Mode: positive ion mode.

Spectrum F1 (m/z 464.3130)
55.0541, int 144 [C4H7+]
56.0493, int 100 [C3H6N+]
57.0697, int 41 [C4H9+]
58.0654, int 73 [C3H8N+]
67.0544, int 204 [C5H7+]
69.0700, int 154 [C5H9+]
70.0652, int 109 [C4H8N+]
79.0543, int 53 [C6H7+]
81.0699, int 199 [C6H9+]
82.0651, int 60 [C5H8N+]
83.0855, int 96 [C6H11+]
84.0808, int 273 [C5H10N+]
93.0699, int 58 [C7H9+]
95.0855, int 181 [C7H11+]
97.1012, int 46 [C7H13+]
98.0965, int 44 [C6H12N+]
98.9842, int 155 [H4O4P+]
107.0854, int 33
109.1012, int 80 [C8H13+]
121.1012, int 35
126.0220, int 42
142.0265, int 37
155.0103, int 81 [C3H8O5P+]
173.0209, int 57 [C3H10O6P+]
292.2999, int 999 [C20H38N+]
310.3104, int 720 [C20H40NO+]
340.1214, int 39
390.2770, int 65 [C20H41NO4P+ loss of C3H6O2]
446.3026, int 487 [C23H45NO5P+ loss of H2O]
464.3145, int 941 [C23H47NO6P+ (precursor)]
Ion C23H47NO6P+, likely [M+H]+ of C23H46NO6P; structure open. Likely class: Glycerophospholipids. Estimated probability 0.96. RT 3.0 min.
Candidates for C23H46NO6P [M+H]+, with the chance of each: CCCCCC=CCC=CCCCCCCCCNCCOP(=O)(O)OCC(O)CO (in silico): 0.13; none of these: 0.87

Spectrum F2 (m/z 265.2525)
55.0546, int 421 [C4H7+]
57.0702, int 181 [C4H9+]
59.0494, int 30 [C3H7O+]
67.0544, int 352 [C5H7+]
69.0700, int 588 [C5H9+]
71.0492, int 36 [C4H7O+]
71.0856, int 89 [C5H11+]
72.0809, int 46
79.0543, int 142 [C6H7+]
81.0699, int 464 [C6H9+]
83.0490, int 30 [C5H7O+]
83.0855, int 367 [C6H11+]
85.0647, int 34 [C5H9O+]
85.1012, int 43 [C6H13+]
91.0541, int 43 [C7H7+]
93.0699, int 247 [C7H9+]
95.0855, int 471 [C7H11+]
97.0648, int 81 [C6H9O+]
97.1012, int 291 [C7H13+]
107.0855, int 172 [C8H11+]
109.1012, int 242 [C8H13+]
111.0804, int 57 [C7H11O+]
111.1168, int 89 [C8H15+]
121.1012, int 244 [C9H13+]
123.1168, int 107 [C9H15+]
125.0962, int 34 [C8H13O+]
135.1168, int 238 [C10H15+]
137.1325, int 49 [C10H17+]
149.1325, int 129 [C11H17+]
151.1484, int 45 [C11H19+]
163.1480, int 89 [C12H19+]
165.1638, int 41 [C12H21+]
177.1639, int 51 [C13H21+ loss of C5H12O]
191.1794, int 38 [C14H23+ loss of C4H10O]
247.2421, int 421 [C18H31+ loss of H2O]
265.2526, int 999 [C18H33O+ (precursor)]
The ion is C18H33O+. Likely class: Fatty Acyls. Estimated probability 1.00. RT 3.1 min.

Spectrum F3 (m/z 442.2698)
55.0546, int 39
58.0655, int 35
60.0810, int 84 [C3H10N+]
67.0543, int 38
69.0700, int 55 [C5H9+]
70.0652, int 32
72.0808, int 690 [C4H10N+]
81.0699, int 57 [C6H9+]
84.0808, int 48 [C5H10N+]
85.0284, int 573 [C4H5O2+]
93.0699, int 30
95.0856, int 58 [C7H11+]
100.0757, int 58 [C5H10NO+]
107.0491, int 757 [C7H7O+]
109.1011, int 34
112.1120, int 54 [C7H14N+]
145.0284, int 39
149.0597, int 93 [C9H9O2+]
151.0753, int 32
177.0546, int 72 [C10H9O3+]
178.0581, int 46
205.1337, int 185 [C12H17N2O+]
206.1176, int 989 [C12H16NO2+]
220.1331, int 72 [C13H18NO2+]
276.2070, int 55 [C16H26N3O+]
277.1910, int 69 [C16H25N2O2+]
294.2173, int 44 [C16H28N3O2+]
425.2429, int 64 [C25H33N2O4+ loss of NH3]
442.2680, int 999 [C25H36N3O4+ (precursor)]
Best ion formula, uncertain: C25H36N3O4+. Estimated probability 0.54. RT 3.2 min.
Candidates for C25H35N3O4 [M+H]+, with the chance of each: NCCCCN(CCCNC(=O)CCc1ccc(O)cc1)C(=O)CCc1ccc(O)cc1 (in silico): 0.08; O=C(CCc1ccc(O)cc1)NCCCCNCCCNC(=O)CCc1ccc(O)cc1 (in silico): 0.05; none of these: 0.87

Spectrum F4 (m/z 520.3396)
59.0494, int 44 [C3H7O+]
60.0811, int 155 [C3H10N+]
67.0544, int 48 [C5H7+]
71.0730, int 52
81.0700, int 49 [C6H9+]
86.0965, int 522 [C5H12N+]
95.0856, int 40
98.9843, int 35
104.1070, int 852 [C5H14NO+]
124.9999, int 277 [C2H6O4P+]
148.0039, int 64
184.0735, int 999 [C5H15NO4P+]
502.3299, int 63 [C26H49NO6P+ loss of H2O]
520.3389, int 245 [C26H51NO7P+ (precursor)]
[M+H]+ of LPC 18:2, C26H50NO7P (rule-based lipid annotation). RT 3.2 min.

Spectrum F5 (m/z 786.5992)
60.0810, int 63 [C3H10N+]
71.0730, int 41
86.0964, int 334 [C5H12N+]
98.9841, int 41 [H4O4P+]
124.9998, int 232 [C2H6O4P+]
184.0733, int 999 [C5H15NO4P+]
phosphatidylcholine; PC 36:2; C44H84NO8P; [M+H]+. Only the total of carbons and double bonds is known. RT 3.1 min.

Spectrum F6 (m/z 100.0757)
55.0181, int 8 [C3H3O+ loss of C2H7N]
55.0546, int 196 [C4H7+ loss of CH3NO]
56.0498, int 90 [C3H6N+ loss of C2H4O]
57.0702, int 119 [C4H9+ loss of HNCO]
58.0291, int 12 [C2H4NO+ loss of C3H6]
69.0336, int 10 [C4H5O+ loss of CH5N]
72.0444, int 13 [C3H6NO+ loss of C2H4]
72.0808, int 32 [C4H10N+ loss of CO]
82.0287, int 7
82.0650, int 31 [C5H8N+ loss of H2O]
83.0129, int 15
83.0491, int 124 [C5H7O+ loss of NH3]
83.0856, int 13
100.0757, int 999 [C5H10NO+ (precursor)]
The ion is C5H10NO+. Estimated probability 1.00. RT 3.0 min.

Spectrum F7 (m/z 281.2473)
55.0546, int 680 [C4H7+]
57.0702, int 215 [C4H9+]
67.0544, int 399 [C5H7+]
69.0700, int 999 [C5H9+]
71.0856, int 99 [C5H11+]
79.0543, int 171 [C6H7+]
81.0699, int 643 [C6H9+]
83.0855, int 712 [C6H11+]
91.0542, int 158 [C7H7+]
93.0699, int 272 [C7H9+]
95.0855, int 598 [C7H11+]
97.0649, int 109 [C6H9O+]
97.1012, int 591 [C7H13+]
105.0699, int 165 [C8H9+]
107.0856, int 194 [C8H11+]
109.1012, int 304 [C8H13+]
111.0805, int 71 [C7H11O+]
111.1169, int 225 [C8H15+]
119.0856, int 177 [C9H11+]
121.1012, int 217 [C9H13+]
123.1168, int 129 [C9H15+]
125.1325, int 71 [C9H17+]
133.1013, int 213 [C10H13+]
135.1169, int 161 [C10H15+]
147.1169, int 150 [C11H15+]
149.1325, int 140 [C11H17+]
151.1118, int 81 [C10H15O+]
161.1325, int 127
163.1482, int 108 [C12H19+]
165.1276, int 86 [C11H17O+]
175.1481, int 94
179.1431, int 74 [C12H19O+]
189.1640, int 71
245.2263, int 310 [C18H29+ loss of 2 H2O]
263.2371, int 290 [C18H31O+ loss of H2O]
281.2477, int 296 [C18H33O2+ (precursor)]
The ion is C18H33O2+. Likely class: Fatty Acyls. Estimated probability 1.00. RT 3.0 min.

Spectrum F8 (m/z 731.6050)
59.0494, int 36
60.0811, int 60 [C3H10N+]
71.0730, int 34
86.0964, int 307 [C5H12N+]
98.9842, int 40
124.9999, int 230 [C2H6O4P+]
184.0734, int 999 [C5H15NO4P+]
Level 3: SM 36:1;O2 | C41H83N2O6P | [M+H]+. RT 3.3 min.

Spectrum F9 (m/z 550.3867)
60.0810, int 182 [C3H10N+]
71.0730, int 68
84.0808, int 36
86.0964, int 583 [C5H12N+]
98.9841, int 43 [H4O4P+]
104.1069, int 949 [C5H14NO+]
124.9998, int 327 [C2H6O4P+]
184.0733, int 999 [C5H15NO4P+]
532.3758, int 54 [C28H55NO6P+ loss of H2O]
550.3871, int 238 [C28H57NO7P+ (precursor)]
[M+H]+ of LPC 20:1, C28H56NO7P (rule-based lipid annotation). RT 3.1 min.

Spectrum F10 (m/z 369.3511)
55.0546, int 127 [C4H7+]
57.0702, int 103 [C4H9+]
67.0544, int 203 [C5H7+]
69.0700, int 203 [C5H9+]
71.0856, int 68 [C5H11+]
79.0543, int 117 [C6H7+]
81.0699, int 508 [C6H9+]
83.0855, int 171 [C6H11+]
91.0542, int 83 [C7H7+]
93.0699, int 244 [C7H9+]
95.0855, int 616 [C7H11+]
97.1012, int 95 [C7H13+]
105.0699, int 143 [C8H9+]
107.0855, int 298 [C8H11+]
109.1012, int 404 [C8H13+]
111.1169, int 58 [C8H15+]
119.0855, int 122 [C9H11+]
121.1011, int 273 [C9H13+]
123.1168, int 155 [C9H15+]
133.1012, int 131 [C10H13+]
135.1168, int 252 [C10H15+]
137.1324, int 87 [C10H17+]
147.1168, int 173 [C11H15+]
149.1325, int 205 [C11H17+]
161.1324, int 136 [C12H17+]
163.1481, int 130 [C12H19+]
175.1482, int 103 [C13H19+]
177.1638, int 61 [C13H21+]
189.1638, int 150 [C14H21+]
201.1638, int 66 [C15H21+]
203.1795, int 97 [C15H23+]
205.1951, int 85 [C15H25+]
215.1796, int 73 [C16H23+]
243.2108, int 57 [C18H27+]
257.2263, int 87 [C19H29+]
369.3510, int 999 [C27H45+ (precursor)]
The ion is C27H45+. Likely class: Steroids and steroid derivatives. Estimated probability 1.00. RT 3.0 min.

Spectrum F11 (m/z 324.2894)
55.0546, int 46 [C4H7+]
62.0603, int 999 [C2H8NO+]
67.0544, int 148 [C5H7+]
69.0700, int 59 [C5H9+]
79.0543, int 31
81.0699, int 150 [C6H9+]
93.0699, int 38
95.0855, int 124 [C7H11+]
109.1012, int 51 [C8H13+]
306.2792, int 37
307.2631, int 45 [C20H35O2+ loss of NH3]
324.2896, int 248 [C20H38NO2+ (precursor)]
Lipid NAE 18:2 (C20H37NO2, [M+H]+); chains and positions are not fixed. Estimated probability 0.99. RT 3.1 min.

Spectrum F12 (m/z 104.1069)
58.0654, int 155 [C3H8N+ loss of C2H6O]
60.0811, int 310 [C3H10N+ loss of C2H4O]
61.0110, int 11
69.0337, int 16
86.0600, int 18
87.0442, int 48
104.1070, int 999 [C5H14NO+ (precursor)]
The ion is C5H14NO+. Likely class: Organonitrogen compounds. May be an in-source fragment. Estimated probability 1.00. RT 3.3 min.

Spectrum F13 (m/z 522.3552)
60.0810, int 170 [C3H10N+]
71.0730, int 69
86.0964, int 548 [C5H12N+]
98.9841, int 43 [H4O4P+]
104.1069, int 913 [C5H14NO+]
124.9998, int 331 [C2H6O4P+]
184.0733, int 999 [C5H15NO4P+]
504.3447, int 58 [C26H51NO6P+ loss of H2O]
522.3553, int 239 [C26H53NO7P+ (precursor)]
LPC 18:1, C26H52NO7P, [M+H]+; lysophosphatidylcholine by its class-specific fragments. Double-bond position and branching are not determined. RT 3.0 min.

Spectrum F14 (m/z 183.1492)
55.0546, int 83 [C4H7+]
56.9425, int 42
57.0702, int 360 [C4H9+]
72.0808, int 999 [C4H10N+]
72.9371, int 55
81.0700, int 54 [C6H9+]
83.0491, int 89 [C5H7O+]
84.0808, int 32
95.0492, int 57 [C6H7O+ loss of C4H12N2]
100.0757, int 672 [C5H10NO+ loss of C5H9N]
113.9637, int 194
123.0441, int 123
137.0599, int 185
141.9586, int 44
156.1383, int 60 [C9H18NO+ loss of HCN]
165.0546, int 121
The ion is C10H19N2O+. Estimated probability 1.00. RT 3.2 min.

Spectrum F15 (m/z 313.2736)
55.0546, int 699 [C4H7+]
57.0702, int 343 [C4H9+]
67.0544, int 605 [C5H7+]
69.0700, int 999 [C5H9+]
71.0856, int 193 [C5H11+]
79.0543, int 246 [C6H7+]
81.0699, int 908 [C6H9+]
83.0856, int 704 [C6H11+]
91.0543, int 234 [C7H7+]
93.0699, int 367 [C7H9+]
95.0856, int 908 [C7H11+]
97.0649, int 157 [C6H9O+]
97.1012, int 605 [C7H13+]
105.0700, int 197 [C8H9+]
107.0856, int 286 [C8H11+]
109.1012, int 434 [C8H13+]
111.0804, int 98 [C7H11O+]
111.1170, int 230 [C8H15+]
119.0856, int 221 [C9H11+]
121.1012, int 308 [C9H13+]
123.1169, int 215 [C9H15+]
133.1013, int 277 [C10H13+]
135.1169, int 250 [C10H15+]
137.0965, int 79 [C9H13O+]
139.1120, int 73 [C9H15O+]
147.1169, int 172 [C11H15+]
149.1326, int 218 [C11H17+]
161.1327, int 147 [C12H17+]
163.1483, int 155 [C12H19+]
165.1275, int 78 [C11H17O+]
175.1483, int 118
189.1638, int 83
245.2265, int 302 [C18H29+ loss of CH8O3]
263.2371, int 349 [C18H31O+ loss of CH6O2]
281.2477, int 124 [C18H33O2+ loss of CH4O]
313.2739, int 470 [C19H37O3+ (precursor)]
The ion is C19H37O3+. Likely class: Fatty Acyls. Estimated probability 1.00. RT 3.2 min.

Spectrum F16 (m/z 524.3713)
60.0810, int 161 [C3H10N+]
71.0729, int 59
86.0963, int 538 [C5H12N+]
98.9840, int 41 [H4O4P+]
104.1068, int 762 [C5H14NO+]
124.9997, int 309 [C2H6O4P+]
184.0731, int 999 [C5H15NO4P+]
506.3599, int 42 [C26H53NO6P+ loss of H2O]
524.3706, int 174 [C26H55NO7P+ (precursor)]
Lipid: LPC 18:0 (C26H54NO7P, [M+H]+). RT 3.1 min.

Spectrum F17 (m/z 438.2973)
55.0545, int 108
56.0498, int 72
57.0701, int 59
58.0654, int 59
67.0543, int 53
69.0699, int 96
70.0651, int 50
81.0698, int 46 [C6H9+]
83.0854, int 63 [C6H11+]
84.0807, int 296 [C5H10N+]
95.0855, int 41 [C7H11+]
97.1011, int 35 [C7H13+]
98.0964, int 41 [C6H12N+]
98.9841, int 74 [H4O4P+]
155.0102, int 76 [C3H8O5P+]
266.2840, int 999 [C18H36N+]
284.2945, int 498 [C18H38NO+]
364.2607, int 54 [C18H39NO4P+ loss of C3H6O2]
420.2869, int 318 [C21H43NO5P+ loss of H2O]
438.2973, int 608 [C21H45NO6P+ (precursor)]
C21H44NO6P, [M+H]+: LPE O-16:1 or an isomer (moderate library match). Class: ether lysophosphatidylethanolamine. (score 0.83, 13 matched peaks). RT 3.0 min.

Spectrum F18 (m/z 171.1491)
55.0546, int 310 [C4H7+]
56.0497, int 27
57.0702, int 46 [C4H9+]
67.0545, int 43 [C5H7+]
69.0700, int 108 [C5H9+]
72.0445, int 895 [C3H6NO+ loss of C6H13N]
72.0809, int 85 [C4H10N+ loss of C5H9NO]
79.0543, int 60 [C6H7+ loss of C3H12N2O]
81.0699, int 72 [C6H9+ loss of C3H10N2O]
83.0856, int 264 [C6H11+ loss of C3H8N2O]
84.0444, int 860 [C4H6NO+ loss of C5H13N]
86.0964, int 71 [C5H12N+ loss of C4H7NO]
89.0710, int 812 [C3H9N2O+ loss of C6H10]
93.0574, int 30
93.0701, int 51 [C7H9+ loss of C2H10N2O]
94.0608, int 47
95.0854, int 29
97.0649, int 32
97.1014, int 77 [C7H13+ loss of C2H6N2O]
100.0756, int 41 [C5H10NO+ loss of C4H9N]
107.0855, int 56 [C8H11+ loss of CH8N2O]
111.0441, int 29
111.0808, int 47 [C7H11O+ loss of C2H8N2]
125.0964, int 41 [C8H13O+ loss of CH6N2]
126.0549, int 33
126.0910, int 31
130.0500, int 643
135.1170, int 32
143.0861, int 38
143.1180, int 32
153.0907, int 50
156.0932, int 28
171.1492, int 999 [C9H19N2O+ (precursor)]
Ion C9H19N2O+, likely [M+H]+ of C9H18N2O; structure open. Estimated probability 0.90. RT 3.2 min.
Candidates for C9H18N2O [M+H]+, with the chance of each: 3-Cyclohexyl-1,1-dimethylurea, CN(C)C(=O)NC1CCCCC1: 0.14; none of these: 0.86

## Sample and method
Organism or sample type: Mus musculus
Mass spectrometer: Q Exactive
Study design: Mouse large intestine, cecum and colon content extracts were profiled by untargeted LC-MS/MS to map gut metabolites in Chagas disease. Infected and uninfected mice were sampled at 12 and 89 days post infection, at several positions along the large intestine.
Sample: time: 12 days post infection; treatment: Trypanosoma cruzi infection; method: reverse phase C8, positive ESI, Q Exactive Plus, ddMS2; material: colon contents
Dataset: Mice GIMap Large-Intestine Positive
Accession: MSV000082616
